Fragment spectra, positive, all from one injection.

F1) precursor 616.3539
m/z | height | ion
55.0547 | 1 | 
59.0496 | 4 | 
67.0545 | 1 | 
81.0700 | 1 | 
83.0857 | 1 | 
87.0441 | 6 | C4H7O2+
89.0598 | 13 | C4H9O2+
93.0699 | 1 | 
97.1013 | 4 | 
99.0441 | 3 | 
103.0390 | 12 | C4H7O3+
103.0753 | 4 | C5H11O2+
107.0855 | 2 | 
125.0961 | 5 | C8H13O+
131.0705 | 2 | 
133.0859 | 8 | 
147.0650 | 1 | 
147.1018 | 1 | 
177.1122 | 1 | 
185.1170 | 2 | 
189.1129 | 1 | 
197.1166 | 1 | 
215.1280 | 100 | C11H19O4+
216.1311 | 4 | 
259.1537 | 12 | C13H23O5+
303.1793 | 5 | C15H27O6+
347.2047 | 2 | 
447.3482 | 1 | 
535.3101 | 1 | 
616.3448 | 2 | 
Assignment: Ion C27H54NO14+, likely [M+NH4]+ of C27H50O14; structure open. Class: Carboxylic acids and derivatives. It comes off at 4.1 min.

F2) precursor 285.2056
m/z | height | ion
56.9653 | 11 | 
67.0546 | 22 | C5H7+
69.0702 | 19 | C5H9+
71.0859 | 35 | C5H11+
79.0544 | 26 | C6H7+
81.0701 | 27 | C6H9+
91.0543 | 27 | C7H7+ loss of C9H22O4
93.0700 | 12 | C7H9+ loss of C9H20O4
95.0856 | 34 | C7H11+ loss of C9H18O4
99.0805 | 42 | C6H11O+ loss of C10H18O3
105.0700 | 17 | C8H9+ loss of C8H20O4
107.0856 | 100 | C8H11+ loss of C8H18O4
109.1012 | 20 | C8H13+ loss of C8H16O4
119.0856 | 37 | C9H11+ loss of C7H18O4
121.1012 | 17 | C9H13+ loss of C7H16O4
123.1169 | 8 | C9H15+ loss of C7H14O4
127.1118 | 14 | C8H15O+ loss of C8H14O3
133.1012 | 35 | 
135.1167 | 9 | C10H15+ loss of C6H14O4
141.1274 | 29 | C9H17O+ loss of C7H12O3
143.0704 | 25 | C7H11O3+ loss of C9H18O
147.1169 | 17 | C11H15+ loss of C5H14O4
161.0810 | 9 | C7H13O4+ loss of C9H16
169.1225 | 9 | C10H17O2+ loss of C6H12O2
203.1796 | 71 | C15H23+ loss of CH6O4
214.1113 | 12 | 
221.1902 | 18 | C15H25O+ loss of CH2O2 + H2O
223.1166 | 29 | 
231.1745 | 9 | C16H23O+ loss of 3 H2O
232.1218 | 30 | 
241.1280 | 18 | 
249.1850 | 24 | C16H25O2+ loss of 2 H2O
252.1287 | 9 | 
261.1341 | 9 | 
267.1948 | 12 | C16H27O3+ loss of H2O
285.2045 | 15 | C16H29O4+ precursor
Assignment: Ion C16H29O4+, likely [M+H]+ of C16H28O4; structure open. It comes off at 4.1 min.

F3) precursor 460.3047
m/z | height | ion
55.0547 | 4 | C4H7+
70.0655 | 4 | C4H8N+
73.0287 | 13 | C3H5O2+
81.0701 | 7 | C6H9+
83.0857 | 4 | C6H11+
84.9598 | 6 | 
86.0965 | 6 | C5H12N+
87.0441 | 8 | C4H7O2+
89.0598 | 41 | 
93.0698 | 5 | C7H9+
95.0856 | 8 | C7H11+
107.0855 | 6 | C8H11+
114.0551 | 13 | C5H8NO2+
121.1012 | 4 | C9H13+
126.0913 | 5 | C7H12NO+
128.1070 | 16 | C7H14NO+
133.0859 | 22 | 
161.1324 | 28 | C12H17+
170.0817 | 7 | C8H12NO3+
172.0969 | 8 | C8H14NO3+
174.1125 | 31 | C8H16NO3+
177.1118 | 5 | 
180.1020 | 6 | C10H14NO2+
192.1022 | 11 | C11H14NO2+
253.1945 | 6 | C19H25+
271.2054 | 48 | C19H27O+ loss of C8H15NO4
272.2091 | 5 | 
373.1700 | 5 | 
413.3101 | 5 | 
419.1729 | 4 | 
424.2855 | 14 | C27H38NO3+ loss of 2 H2O
437.1841 | 20 | 
442.2950 | 100 | C27H40NO4+ loss of H2O
443.2989 | 16 | 
447.3465 | 4 | 
460.3090 | 40 | C27H42NO5+ precursor
Assignment: Composition C27H42NO5+; not identified further. It comes off at 4.1 min.

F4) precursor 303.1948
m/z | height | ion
69.0338 | 27 | C4H5O+
81.0700 | 8 | C6H9+
85.0648 | 6 | C5H9O+
93.0699 | 7 | C7H9+
95.0854 | 6 | C7H11+
97.0648 | 9 | C6H9O+
105.0699 | 8 | C8H9+ loss of C11H18O3
107.0855 | 7 | C8H11+ loss of C11H16O3
109.0648 | 4 | C7H9O+ loss of C12H18O2
119.0856 | 4 | C9H11+ loss of C10H16O3
121.0647 | 13 | C8H9O+ loss of C11H18O2
121.1011 | 6 | C9H13+ loss of C10H14O3
123.0805 | 8 | C8H11O+ loss of C11H16O2
131.0856 | 8 | C10H11+ loss of C9H16O3
133.0652 | 4 | C9H9O+ loss of C10H18O2
133.1011 | 6 | 
141.0700 | 9 | C11H9+ loss of C8H18O3
143.0854 | 7 | C11H11+ loss of C8H16O3
145.1014 | 8 | C11H13+ loss of C8H14O3
149.0966 | 4 | C10H13O+ loss of C9H14O2
155.0856 | 8 | C12H11+ loss of C7H16O3
157.1012 | 13 | C12H13+ loss of C7H14O3
159.0805 | 4 | C11H11O+ loss of C8H16O2
159.1169 | 16 | C12H15+ loss of C7H12O3
161.0961 | 9 | C11H13O+ loss of C8H14O2
171.1166 | 4 | C13H15+ loss of C6H12O3
173.0961 | 5 | C12H13O+ loss of C7H14O2
175.1118 | 12 | C12H15O+ loss of C7H12O2
180.1018 | 6 | 
183.1168 | 34 | C14H15+ loss of C5H12O3
201.1273 | 90 | C14H17O+ loss of C5H10O2
202.1310 | 5 | 
249.1636 | 4 | C19H21+ loss of 3 H2O
267.1740 | 21 | C19H23O+ loss of 2 H2O
285.1843 | 28 | C19H25O2+ loss of H2O
303.1949 | 100 | C19H27O3+ precursor
Assignment: Composition C19H27O3+; not identified further. It comes off at 4.2 min.

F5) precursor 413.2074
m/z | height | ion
69.0702 | 1 | 
79.0544 | 2 | 
81.0700 | 2 | 
83.0855 | 2 | 
86.0965 | 1 | 
89.0595 | 1 | 
93.0700 | 2 | 
95.0855 | 6 | C7H11+
97.0648 | 3 | 
105.0699 | 2 | 
107.0857 | 3 | 
108.0808 | 7 | C7H10N+
109.1012 | 2 | 
113.0960 | 4 | C7H13O+
121.0284 | 100 | C7H5O2+
121.0641 | 2 | 
121.1013 | 2 | 
122.0318 | 3 | 
126.0915 | 2 | 
131.0854 | 2 | 
133.1013 | 2 | 
147.0806 | 3 | 
150.0914 | 22 | C9H12NO+
161.0961 | 3 | 
168.1019 | 18 | C9H14NO2+
173.0961 | 3 | 
225.1277 | 1 | 
233.1653 | 3 | 
275.1750 | 19 | C16H23N2O2+ loss of C7H6O3
276.1785 | 1 | 
293.1856 | 11 | C16H25N2O3+ loss of C7H4O2
309.1841 | 1 | 
353.1564 | 3 | 
359.2349 | 2 | 
377.2467 | 3 | 
395.2527 | 2 | 
Assignment: Composition C23H29N2O5+; not identified further. It comes off at 4.0 min.

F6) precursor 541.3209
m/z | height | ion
55.0547 | 2 | 
67.0546 | 3 | 
71.0493 | 2 | 
73.0287 | 7 | C3H5O2+
73.0649 | 2 | 
79.0544 | 3 | 
80.0544 | 4 | 
81.0337 | 1 | 
81.0700 | 3 | 
83.0856 | 4 | 
86.0965 | 2 | 
87.0441 | 8 | C4H7O2+
89.0597 | 49 | C4H9O2+
90.0632 | 1 | 
97.1012 | 8 | C7H13+
99.0441 | 5 | C5H7O2+
102.0676 | 3 | 
107.0856 | 4 | C8H11+
109.1010 | 3 | 
124.0802 | 2 | 
125.0961 | 8 | C8H13O+
133.0859 | 23 | 
135.0799 | 1 | 
142.9388 | 2 | 
159.1163 | 1 | 
161.1324 | 1 | 
177.1120 | 7 | C8H17O4+
189.1119 | 2 | 
197.1168 | 3 | 
215.1279 | 100 | C11H19O4+
216.1313 | 4 | 
259.1538 | 15 | C13H23O5+
303.1797 | 7 | C15H27O6+
326.1564 | 2 | 
347.2061 | 2 | 
447.3466 | 3 | 
Assignment: Ion C25H49O12+, likely [M+H]+ of C25H48O12; structure open. It comes off at 4.0 min.
Chance of each structure for C25H48O12 [M+H]+: O=C(CCCCCCCC(=O)OCCOCCOCCOCCO)OCCOCCOCCOCCO (in silico) (9%) | O=C(O)CCCCCCCC(=O)OCCOCCOCCOCCOCCOCCOCCOCCO (in silico) (7%) | something else (84%)

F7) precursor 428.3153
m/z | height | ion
70.0654 | 5 | C4H8N+
73.0287 | 4 | C3H5O2+
81.0701 | 4 | C6H9+
83.0855 | 4 | C6H11+
84.0810 | 3 | C5H10N+
86.0964 | 5 | C5H12N+
87.0441 | 3 | C4H7O2+
89.0597 | 8 | 
93.0701 | 3 | C7H9+
95.0854 | 3 | C7H11+
105.0700 | 3 | C8H9+
109.1012 | 3 | C8H13+
119.0856 | 3 | C9H11+
121.1012 | 3 | C9H13+
123.0804 | 6 | C8H11O+
126.0915 | 3 | C7H12NO+
128.0706 | 14 | C6H10NO2+
133.0860 | 5 | 
140.1070 | 4 | C8H14NO+
145.1013 | 3 | C11H13+
147.0807 | 7 | C10H11O+
159.1163 | 3 | C12H15+
161.1325 | 21 | C12H17+
165.0908 | 8 | C10H13O2+
180.1017 | 10 | C10H14NO2+
194.1176 | 17 | C11H16NO2+
199.1328 | 16 | C11H19O3+
210.0918 | 5 | C14H12NO+
253.1952 | 6 | C19H25+ loss of C8H17NO3
271.2054 | 62 | C19H27O+ loss of C8H15NO2
272.2087 | 6 | 
393.2780 | 6 | C27H37O2+ loss of H2O + NH3
399.2897 | 19 | C26H39O3+ loss of CH3N
410.3058 | 20 | C27H40NO2+ loss of H2O
411.2881 | 7 | C27H39O3+ loss of NH3
428.3166 | 100 | C27H42NO3+ precursor
Assignment: Composition C27H42NO3+; not identified further. It comes off at 4.0 min.

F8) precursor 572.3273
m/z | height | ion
59.0496 | 3 | 
67.0545 | 1 | 
70.0653 | 1 | 
73.0287 | 2 | 
81.0699 | 1 | 
83.0855 | 2 | 
86.0963 | 1 | 
87.0442 | 4 | C4H7O2+
89.0597 | 11 | C4H9O2+
97.1014 | 3 | 
99.0440 | 2 | 
103.0390 | 12 | C4H7O3+
103.0753 | 3 | 
107.0854 | 1 | 
125.0961 | 5 | C8H13O+
131.0702 | 1 | 
133.0860 | 6 | 
147.0655 | 1 | 
177.1119 | 2 | 
189.1121 | 1 | 
197.1170 | 1 | 
215.1281 | 100 | C11H19O4+
216.1312 | 5 | 
259.1536 | 9 | C13H23O5+
303.1802 | 4 | C15H27O6+
347.2080 | 2 | 
391.2329 | 1 | 
479.2830 | 2 | 
Assignment: Ion C25H50NO13+, likely [M+NH4]+ of C25H46O13; structure open. Class: Carboxylic acids and derivatives. It comes off at 4.1 min.
Chance of each structure for C25H46O13 [M+NH4]+: O=C(O)CCCCCCCC(=O)OCCOCCOCCOCCOCCOCCOCCOCC(=O)O (in silico) (9%) | O=COCOCCOCCOCCOCCOCCOCCOCCOC(=O)CCCCCCCC(=O)O (in silico) (3%) | something else (88%)

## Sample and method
Organism or sample type: Homo sapiens
Mass spectrometer: Q Exactive
Study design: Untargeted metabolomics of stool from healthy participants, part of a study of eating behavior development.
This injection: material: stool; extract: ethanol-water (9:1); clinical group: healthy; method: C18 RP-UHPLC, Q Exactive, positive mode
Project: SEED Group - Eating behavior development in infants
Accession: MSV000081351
